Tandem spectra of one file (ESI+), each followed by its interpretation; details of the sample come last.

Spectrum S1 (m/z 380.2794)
**high [above 30% of base peak]** 380.2797 [precursor]
**low [below 10%]** 71.0854 [C5H11+]	95.0617	138.0919 [C8H12NO+]	152.1068 [C9H14NO+]	153.1150	208.1705 [C13H22NO+]	248.1658	266.1750 [C15H24NO3+]	362.2693 [C22H36NO3+ (loss of H2O)]
Composition C22H38NO4+; not identified further. Retention 9.8 min. Collision energy 32.

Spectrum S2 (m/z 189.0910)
**high [above 30% of base peak]** 107.0492 [C7H7O+ (loss of C5H6O)]	161.0963 [C11H13O+ (loss of CO)]	189.0913 [precursor]
**mid [10-30%]** 95.0493 [C6H7O+ (loss of C6H6O)]	105.0700 [C8H9+ (loss of C4H4O2)]	119.0858 [C9H11+ (loss of C3H2O2)]	143.0856 [C11H11+ (loss of CH2O2)]	145.0650 [C10H9O+ (loss of C2H4O)]	147.0808 [C10H11O+ (loss of C2H2O)]	171.0813 [C12H11O+ (loss of H2O)]
Composition C12H13O2+; not identified further. Retention 9.5 min. Collision energy 32.

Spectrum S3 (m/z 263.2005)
**high [above 30% of base peak]** 263.2007 [precursor]
**mid [10-30%]** 81.0700 [C6H9+]	93.0700 [C7H9+]	95.0856 [C7H11+]	107.0857 [C8H11+]	121.1013 [C9H13+]	135.1169 [C10H15+]	149.1330 [C11H17+]	227.1798 [C17H23+ (loss of 2 H2O)]	245.1907 [C17H25O+ (loss of H2O)]
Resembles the [M+H-H2O]+ spectrum of FA 18:3;O (m/z 277.2162); the precursor differs by -CH2. That gives C17H27O2+. The formula is firmer than the structure. Retention 9.5 min. Collision energy 32.

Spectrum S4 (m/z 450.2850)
**high [above 30% of base peak]** 334.2013 [C19H28NO4+]	450.2851 [precursor]
**mid [10-30%]** 81.0700 [C6H9+]	162.1279 [C11H16N+]	288.1957 [C18H26NO2+]
**low [below 10%]** 99.0807 [C6H11O+]	107.0729 [C7H9N+•]	207.1254 [C12H17NO2+•]	208.1333 [C12H18NO2+]	432.2773
Best ion formula, uncertain: C25H40NO6+. Retention 9.4 min. Collision energy 32.

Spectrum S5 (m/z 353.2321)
**high [above 30% of base peak]** 81.0702 [C6H9+]	273.1836	299.2008 [C20H27O2+ (loss of 3 H2O)]	317.2114 [C20H29O3+ (loss of 2 H2O)]
**mid [10-30%]** 93.0701 [C7H9+]	95.0855 [C7H11+]	121.1013 [C9H13+]	145.1011 [C11H13+]	171.1168 [C13H15+]	335.2216 [C20H31O4+ (loss of H2O)]
Composition C20H33O5+; not identified further. Retention 9.6 min. Collision energy 32.

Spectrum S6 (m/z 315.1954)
**high [above 30% of base peak]** 297.1848 [C20H25O2+ (loss of H2O)]	315.1954 [precursor]
**mid [10-30%]** 213.1275 [C15H17O+]	231.1384 [C15H19O2+ (loss of C5H8O)]	279.1742 [C20H23O+ (loss of 2 H2O)]
**low [below 10%]** 95.0856 [C7H11+]	131.0854 [C10H11+]	145.1014 [C11H13+]	171.1169 [C13H15+]	173.0962 [C12H13O+]
Composition C20H27O3+; not identified further. Retention 9.5 min. Collision energy 32.

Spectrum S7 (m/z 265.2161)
**high [above 30% of base peak]** 67.0544 [C5H7+]	81.0700 [C6H9+]	95.0856 [C7H11+]	109.1014 [C8H13+]	183.1168	195.1148	209.1310
**mid [10-30%]** 123.1169 [C9H15+]	197.1325	223.1483
Composition C17H29O2+; not identified further. Retention 9.3 min. Collision energy 32.

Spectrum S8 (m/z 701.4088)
**high [above 30% of base peak]** 86.0965 [C5H12N+]	201.1235 [C9H17N2O3+]	229.1184 [C10H17N2O4+]	328.1867 [C15H26N3O5+]	441.2701
**mid [10-30%]** 72.0808 [C4H10N+]	199.1809 [C11H23N2O+]	227.1758 [C12H23N2O2+]	261.1446 [C11H21N2O5+]
**low [below 10%]** 213.1595 [C11H21N2O2+]
C32H57N6O11+; most likely C32H56N6O11 as [M+H]+. No structure assigned. Likely class: Carboxylic acids and derivatives. Retention 9.4 min. Collision energy 32.

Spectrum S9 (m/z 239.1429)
**high [above 30% of base peak]** 239.1422 [precursor]
**mid [10-30%]** 221.1324 [C17H17+ (loss of H2O)]
**low [below 10%]** 143.0857 [C11H11+ (loss of C6H8O)]	155.0856 [C12H11+ (loss of C5H8O)]	169.1013 [C13H13+ (loss of C4H6O)]	183.1161 [C14H15+ (loss of C3H4O)]	195.1171 [C15H15+ (loss of C2H4O)]	197.0952	197.1322 [C15H17+ (loss of C2H2O)]	211.1479 [C16H19+ (loss of CO)]
Composition C17H19O+; not identified further. Retention 9.5 min. Collision energy 32.

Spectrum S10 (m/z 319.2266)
**high [above 30% of base peak]** 145.1014 [C11H13+]	261.1849 [C17H25O2+ (loss of C3H6O)]	301.2162 [C20H29O2+ (loss of H2O)]	319.2271 [precursor]
**mid [10-30%]** 95.0853 [C7H11+]	105.0701 [C8H9+]	107.0851 [C8H11+]	131.0858 [C10H11+]	159.1161 [C12H15+]	283.2053 [C20H27O+ (loss of 2 H2O)]
Composition C20H31O3+; not identified further. Retention 9.3 min. Collision energy 32.

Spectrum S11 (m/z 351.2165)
**high [above 30% of base peak]** 81.0700 [C6H9+]	95.0856 [C7H11+]	279.1742 [C20H23O+ (loss of H8O4)]	297.1851 [C20H25O2+ (loss of 3 H2O)]	315.1953 [C20H27O3+ (loss of 2 H2O)]	333.2066 [C20H29O4+ (loss of H2O)]
**mid [10-30%]** 93.0701 [C7H9+]	131.0855 [C10H11+]	145.1010 [C11H13+]	351.2194 [precursor]
Level 3: related to the [M+H]+ ion of 16,16-dimethyl Prostaglandin E2, CCCCC(C)(C)C(O)C=CC1C(O)CC(=O)C1CC=CCCCC(=O)O, with -C2H6 (-30.0470 Da). Formula C20H30O5, [M+H]+. The scaffold is a hypothesis. Retention 9.5 min. Collision energy 32.

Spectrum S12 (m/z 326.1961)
**high [above 30% of base peak]** 85.0285 [C4H5O2+]	183.1018 [C10H15O3+]	267.1229 [C14H19O5+ (loss of C3H9N)]	326.1974 [precursor]
**mid [10-30%]** 165.0904 [C10H13O2+]
**low [below 10%]** 60.0810	98.9835	128.0056	144.1024 [C7H14NO2+]
acylcarnitine; CAR 10:3;O; C17H27NO5; [M+H]+. The places of the oxygens and of any double bond are not determined. Retention 9.5 min. Collision energy 32.

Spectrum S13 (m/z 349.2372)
**high [above 30% of base peak]** 299.2006 [C20H27O2+ (loss of CH6O2)]	317.2110 [C20H29O3+ (loss of CH4O)]
**mid [10-30%]** 81.0700 [C6H9+]	131.0860 [C10H11+]	145.1014 [C11H13+]	159.1174 [C12H15+]	259.1710	271.2132	313.1799	331.1872
Composition C21H33O4+; not identified further. Retention 9.6 min. Collision energy 32.

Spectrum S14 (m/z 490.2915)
**high [above 30% of base peak]** 110.0715 [C5H8N3+]	490.2916 [precursor]
**mid [10-30%]** 156.0770 [C6H10N3O2+]	444.2859 [C25H38N3O4+ (loss of CH2O2)]
**low [below 10%]** 83.0604 [C4H7N2+]	95.0606 [C5H7N2+]	112.0869 [C5H10N3+]	426.2758 [C25H36N3O3+ (loss of CH2O2 + H2O)]	446.3044	472.2806 [C26H38N3O5+ (loss of H2O)]
C26H40N3O6+; most likely C26H39N3O6 as [M+H]+. No structure assigned. Likely class: Carboxylic acids and derivatives. Retention 9.4 min. Collision energy 32.
Ranked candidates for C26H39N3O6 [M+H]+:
O=C(CCCCCCC1C(=O)C=CC1C=CC(O)CCCCCO)NC(Cc1cnc[nH]1)C(=O)O (in silico), p=0.09
CCCCCC(O)C=CC1C(O)CC(=O)C1CC=CCCCC(=O)NC(Cc1cnc[nH]1)C(=O)O (in silico), p=0.04
something else, p=0.87

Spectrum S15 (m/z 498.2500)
**high [above 30% of base peak]** 86.0965 [C5H12N+]	120.0804 [C8H10N+]	129.1024	207.1145	333.2048 [C18H30NaO4+]	382.2025 [C18H33NNaO4S+]	437.2400 [C21H36NNaO7+•]	480.2466
**mid [10-30%]** 419.2181	459.9928
C23H41NNaO7S+; most likely C23H41NO7S as [M+Na]+. No structure assigned. This ion alone may not settle the call. Retention 9.4 min. Collision energy 32.

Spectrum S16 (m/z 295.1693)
**high [above 30% of base peak]** 295.1699 [precursor]
**mid [10-30%]** 277.1588 [C20H21O+ (loss of H2O)]
**low [below 10%]** 181.1004 [C14H13+]	193.1029	211.1113 [C15H15O+ (loss of C5H8O)]	235.1528	249.1678	251.1412	259.1466	267.1797
Composition C20H23O2+; not identified further. May be an in-source fragment. Retention 9.3 min. Collision energy 32.

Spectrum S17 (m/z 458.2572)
**high [above 30% of base peak]** 148.0428 [C5H10NO2S+]	301.2165 [C20H29O2+]	458.2574 [precursor]
**mid [10-30%]** 88.0394 [C3H6NO2+]	131.0857 [C10H11+]	145.1013 [C11H13+]	275.2007 [C18H27O2+]	283.2062 [C20H27O+]	319.2273 [C20H31O3+]	440.2464 [C23H38NO5S+ (loss of H2O)]
Composition C23H40NO6S+; not identified further. Retention 9.4 min. Collision energy 32.

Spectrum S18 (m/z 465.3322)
**high [above 30% of base peak]** 420.3106 [C25H42NO4+ (loss of CH3NO)]	465.3323 [precursor]
**low [below 10%]** 84.0809 [C5H10N+]	86.0966	222.1486	306.2046	318.2419	336.2530 [C20H34NO3+]	402.3045	421.3391
Best ion formula, uncertain: C26H45N2O5+. Retention 9.3 min. Collision energy 32.

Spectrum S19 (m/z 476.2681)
**high [above 30% of base peak]** 148.0430 [C5H10NO2S+]	301.2167 [C20H29O2+]	458.2571 [C23H40NO6S+ (loss of H2O)]
**mid [10-30%]** 131.0856 [C10H11+]	145.1015 [C11H13+]	159.1169 [C12H15+]	261.1853 [C17H25O2+]	283.2060 [C20H27O+]	319.2268 [C20H31O3+]	440.2483 [C23H38NO5S+ (loss of 2 H2O)]
C23H42NO7S+; most likely C23H41NO7S as [M+H]+. No structure assigned. Likely class: Fatty Acyls. Retention 9.4 min. Collision energy 32.

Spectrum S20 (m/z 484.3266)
**high [above 30% of base peak]** 466.3162 [C26H44NO6+ (loss of H2O)]
**mid [10-30%]** 138.0913 [C8H12NO+]	184.0971 [C9H14NO3+]	263.2003 [C17H27O2+]	448.3044
**low [below 10%]** 121.1003	135.1169 [C10H15+]	187.1477 [C14H19+]	402.2975	420.3155
C26H46NO7+; most likely C26H45NO7 as [M+H]+. No structure assigned. Retention 9.7 min. Collision energy 32.

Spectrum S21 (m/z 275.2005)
**high [above 30% of base peak]** 275.1998 [precursor]
**mid [10-30%]** 105.0700 [C8H9+]	119.0857 [C9H11+]	133.1013 [C10H13+]	147.1170 [C11H15+]	159.1167 [C12H15+]
**low [below 10%]** 81.0700 [C6H9+]	145.1015 [C11H13+]	229.0751	257.1892
Composition C18H27O2+; not identified further. Likely class: Fatty Acyls. Retention 9.2 min. Collision energy 32.

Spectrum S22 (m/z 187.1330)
**high [above 30% of base peak]** 67.0544 [C5H7+]	109.1013 [C8H13+ (loss of C2H6O3)]	155.1068 [C9H15O2+ (loss of CH4O)]
**low [below 10%]** 71.0497	81.0702 [C6H9+]	83.0858 [C6H11+]	95.0857 [C7H11+ (loss of C3H8O3)]	119.0850 [C9H11+ (loss of CH8O3)]	137.0968 [C9H13O+ (loss of CH6O2)]	173.1175 [C9H17O3+ (loss of CH2)]
C10H19O3+; most likely C10H18O3 as [M+H]+. No structure assigned. Retention 9.3 min. Collision energy 32.
Ranked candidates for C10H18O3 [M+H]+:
Methyl 9-oxononanoate, COC(=O)CCCCCCCC=O, p=0.31
something else, p=0.69

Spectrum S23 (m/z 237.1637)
**high [above 30% of base peak]** 237.1647 [precursor]
**mid [10-30%]** 181.1012 [C14H13+ (loss of C4H8)]	195.1171 [C15H15+ (loss of C3H6)]	209.1331 [C16H17+ (loss of C2H4)]
**low [below 10%]** 155.0856 [C12H11+ (loss of C6H10)]	167.0852 [C13H11+ (loss of C5H10)]	169.1009 [C13H13+ (loss of C5H8)]	193.1018 [C15H13+ (loss of C3H8)]	219.1156	223.0644
Composition C18H21+; not identified further. Retention 9.5 min. Collision energy 32.

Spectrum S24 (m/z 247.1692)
**high [above 30% of base peak]** 247.1707 [precursor]
**mid [10-30%]** 91.0543 [C7H7+]	105.0701 [C8H9+]	117.0702 [C9H9+]	119.0853 [C9H11+]	131.0858 [C10H11+]	133.1014 [C10H13+]	145.1015 [C11H13+]	187.1476 [C14H19+ (loss of C2H4O2)]
**low [below 10%]** 121.1016 [C9H13+]
Composition C16H23O2+; not identified further. Retention 9.6 min. Collision energy 32.

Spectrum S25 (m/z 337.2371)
**high [above 30% of base peak]** 145.1009 [C11H13+]	301.2162 [C20H29O2+ (loss of 2 H2O)]	319.2266 [C20H31O3+ (loss of H2O)]
**mid [10-30%]** 69.0701 [C5H9+]	81.0701 [C6H9+]	95.0856 [C7H11+]	107.0854 [C8H11+]	261.1837	283.2055 [C20H27O+ (loss of 3 H2O)]	337.2357 [precursor]
Composition C20H33O4+; not identified further. Retention 9.2 min. Collision energy 32.

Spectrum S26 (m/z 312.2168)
**high [above 30% of base peak]** 85.0285 [C4H5O2+]	312.2177 [precursor]
**mid [10-30%]** 60.0809 [C3H10N+]	295.1676	299.0628
**low [below 10%]** 109.1014 [C8H13+]	133.1017 [C10H13+]	151.1130	253.1464	277.1602
Composition C17H30NO4+; not identified further. Likely class: Fatty Acyls. Retention 9.7 min. Collision energy 32.

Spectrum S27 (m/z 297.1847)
**high [above 30% of base peak]** 297.1847 [precursor]
**mid [10-30%]** 279.1741 [C20H23O+ (loss of H2O)]
**low [below 10%]** 169.1010 [C13H13+]	183.1168 [C14H15+]	185.0958 [C13H13O+]	195.1165 [C15H15+]	199.1114 [C14H15O+ (loss of C6H10O)]	213.1275 [C15H17O+ (loss of C5H8O)]	251.1842	261.1636 [C20H21+ (loss of 2 H2O)]
Composition C20H25O2+; not identified further. Retention 9.5 min. Collision energy 32.

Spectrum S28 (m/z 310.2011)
**high [above 30% of base peak]** 85.0285 [C4H5O2+]	310.2013 [precursor]
**mid [10-30%]** 121.1014 [C9H13+]	251.1281 [C14H19O4+ (loss of C3H9N)]
**low [below 10%]** 60.0810 [C3H10N+]	79.0546	93.0700 [C7H9+]	107.0493	144.1018	149.0963 [C10H13O+]
CAR 10:3, C17H27NO4, [M+H]+; acylcarnitine by its class-specific fragments. The chain is known only by its carbons and double bonds. Retention 9.3 min. Collision energy 32.

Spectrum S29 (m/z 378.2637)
**high [above 30% of base peak]** 378.2641 [precursor]
**mid [10-30%]** 152.1071 [C9H14NO+]
**low [below 10%]** 137.0827	138.0914 [C8H12NO+]	178.1223 [C11H16NO+]	208.1333 [C12H18NO2+]	234.1487 [C14H20NO2+]	251.1888	264.1534	360.2540 [C22H34NO3+ (loss of H2O)]
Composition C22H36NO4+; not identified further. Retention 9.6 min. Collision energy 32.

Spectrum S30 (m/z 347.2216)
**high [above 30% of base peak]** 81.0699 [C6H9+]	99.0806 [C6H11O+]	347.2231 [precursor]
**mid [10-30%]** 297.1848 [C20H25O2+ (loss of CH6O2)]	315.1942
**low [below 10%]** 135.0803 [C9H11O+]	143.0857 [C11H11+]	221.1597	279.1745 [C20H23O+ (loss of CH8O3)]	329.2114 [C21H29O3+ (loss of H2O)]
Composition C21H31O4+; not identified further. Retention 9.5 min. Collision energy 32.

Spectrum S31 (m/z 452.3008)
**high [above 30% of base peak]** 336.2171 [C19H30NO4+]	452.3011 [precursor]
**mid [10-30%]** 81.0701 [C6H9+]	290.2115 [C18H28NO2+]
**low [below 10%]** 99.0806 [C6H11O+]	107.0729	120.0808 [C8H10N+]	235.1563 [C14H21NO2+•]	406.2981	434.2916 [C25H40NO5+ (loss of H2O)]
Composition C25H42NO6+; not identified further. Retention 9.4 min. Collision energy 32.

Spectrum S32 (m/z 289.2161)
**high [above 30% of base peak]** 289.2168 [precursor]
**low [below 10%]** 81.0700 [C6H9+]	95.0855 [C7H11+]	105.0699 [C8H9+]	119.0856 [C9H11+]	133.1013 [C10H13+]	145.1015 [C11H13+]	147.1171 [C11H15+]	159.1168 [C12H15+]	271.2105
Composition C19H29O2+; not identified further. Retention 9.6 min. Collision energy 32.

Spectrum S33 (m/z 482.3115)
**high [above 30% of base peak]** 184.0971 [C9H14NO3+]	464.3017 [C26H42NO6+ (loss of H2O)]
**mid [10-30%]** 138.0919 [C8H12NO+]	446.2910 [C26H40NO5+ (loss of 2 H2O)]
**low [below 10%]** 81.0699 [C6H9+]	119.0860 [C9H11+]	131.0866 [C10H11+]	156.1021 [C8H14NO2+]	158.1174 [C8H16NO2+]	261.1855 [C17H25O2+]
Composition C26H44NO7+; not identified further. Retention 9.4 min. Collision energy 32.

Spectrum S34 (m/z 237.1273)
**high [above 30% of base peak]** 181.1013 [C14H13+ (loss of C3H4O)]	195.1170 [C15H15+ (loss of C2H2O)]	209.1334 [C16H17+ (loss of CO)]	223.0638	237.1236
**mid [10-30%]** 155.0857 [C12H11+ (loss of C5H6O)]	167.0851 [C13H11+ (loss of C4H6O)]	169.1008 [C13H13+ (loss of C4H4O)]	193.1018 [C15H13+ (loss of C2H4O)]	219.1149
Composition C17H17O+; not identified further. Retention 9.6 min. Collision energy 32.

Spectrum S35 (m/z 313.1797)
**high [above 30% of base peak]** 295.1693 [C20H23O2+ (loss of H2O)]	313.1799 [precursor]
**mid [10-30%]** 253.1610	267.1750 [C19H23O+ (loss of CH2O2)]	277.1585 [C20H21O+ (loss of 2 H2O)]	299.0615
**low [below 10%]** 91.0543 [C7H7+]	169.1008 [C13H13+]	211.1118 [C15H15O+]	235.1525
Composition C20H25O3+; not identified further. Retention 9.3 min. Collision energy 32.

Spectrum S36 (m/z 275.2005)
**high [above 30% of base peak]** 275.2020 [precursor]
**mid [10-30%]** 81.0700 [C6H9+]	91.0543 [C7H7+]	105.0699 [C8H9+]	119.0857 [C9H11+]	133.1014 [C10H13+]	145.1013 [C11H13+]	147.1170 [C11H15+]	159.1165 [C12H15+]
**low [below 10%]** 131.0856 [C10H11+]
Composition C18H27O2+; not identified further. Likely class: Fatty Acyls. Retention 9.6 min. Collision energy 32.

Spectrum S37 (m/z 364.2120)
**high [above 30% of base peak]** 364.2129 [precursor]
**mid [10-30%]** 166.0868 [C9H12NO2+]
**low [below 10%]** 129.0702 [C10H9+]	152.0717 [C8H10NO2+]	204.1015 [C12H14NO2+]	264.1233 [C14H18NO4+]	271.1688 [C18H23O2+ (loss of C2H7NO3)]	318.2037	333.0805	346.2033
Composition C20H30NO5+; not identified further. Retention 9.4 min. Collision energy 32.

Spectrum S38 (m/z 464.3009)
**high [above 30% of base peak]** 184.0970 [C9H14NO3+]	464.3025 [precursor]
**mid [10-30%]** 138.0916 [C8H12NO+]	446.2901 [C26H40NO5+ (loss of H2O)]
**low [below 10%]** 81.0697 [C6H9+]	119.0863 [C9H11+]	156.1021 [C8H14NO2+]	158.1181 [C8H16NO2+]	348.2176 [C20H30NO4+]	428.2789 [C26H38NO4+ (loss of 2 H2O)]
Composition C26H42NO6+; not identified further. Retention 9.4 min. Collision energy 32.

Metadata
MS platform: Thermo Q Exactive HF-X Orbitrap
Study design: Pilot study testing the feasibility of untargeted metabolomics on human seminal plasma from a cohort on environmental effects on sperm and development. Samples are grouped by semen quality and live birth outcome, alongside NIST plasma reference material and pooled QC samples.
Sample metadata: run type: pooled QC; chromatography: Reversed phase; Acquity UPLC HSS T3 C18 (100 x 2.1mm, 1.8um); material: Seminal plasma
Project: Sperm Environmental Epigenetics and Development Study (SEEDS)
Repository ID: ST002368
